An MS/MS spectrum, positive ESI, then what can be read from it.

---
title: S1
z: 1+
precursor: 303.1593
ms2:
  - [93.0699, 12.3, "C7H9+"]
  - [105.0700, 13.3, "C8H9+ (C10H14O4 lost)"]
  - [107.0856, 15.2, "C8H11+ (C10H12O4 lost)"]
  - [119.0855, 14.8, "C9H11+ (C9H12O4 lost)"]
  - [121.1011, 12.6, "C9H13+ (C9H10O4 lost)"]
  - [133.1013, 13.8, "C10H13+ (C8H10O4 lost)"]
  - [145.1012, 16.5, "C11H13+ (C7H10O4 lost)"]
  - [157.1013, 19.0, "C12H13+ (C6H10O4 lost)"]
  - [159.0807, 12.4, "C11H11O+ (C7H12O3 lost)"]
  - [159.1170, 13.2, "C12H15+ (C6H8O4 lost)"]
  - [171.1171, 14.7, "C13H15+ (C5H8O4 lost)"]
  - [173.0963, 13.0, "C12H13O+ (C6H10O3 lost)"]
  - [175.1117, 24.6, "C12H15O+ (C6H8O3 lost)"]
  - [183.1173, 12.7, "C14H15+ (C4H8O4 lost)"]
  - [185.1325, 12.2, "C14H17+ (C4H6O4 lost)"]
  - [187.1120, 12.4, "C13H15O+ (C5H8O3 lost)"]
  - [197.1329, 17.3, "C15H17+ (C3H6O4 lost)"]
  - [215.1431, 15.9, "C15H19O+ (C3H4O3 lost)"]
  - [225.1280, 16.5, "C16H17O+ (C2H6O3 lost)"]
  - [229.1224, 12.4, "C15H17O2+ (C3H6O2 lost)"]
  - [239.1431, 12.6, "C17H19O+ (CH2O2 + H2O lost)"]
  - [243.1363, 27.4]
  - [256.1209, 17.7]
  - [257.1538, 31.9, "C17H21O2+ (CH2O2 lost)"]
  - [271.1427, 34.2]
  - [285.1489, 43.5, "C18H21O3+ (H2O lost)"]
  - [285.1850, 18.1]
  - [303.1591, 100.0, "precursor"]
-> Composition C18H23O4+; not identified further. tR 501 s.

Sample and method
Source given for the study: Ocean Environmental Samples
Mass spectrometer: Q Exactive
Study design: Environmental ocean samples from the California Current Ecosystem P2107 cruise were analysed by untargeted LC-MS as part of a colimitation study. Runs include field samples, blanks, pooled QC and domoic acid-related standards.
This injection: method: Q Exactive
Data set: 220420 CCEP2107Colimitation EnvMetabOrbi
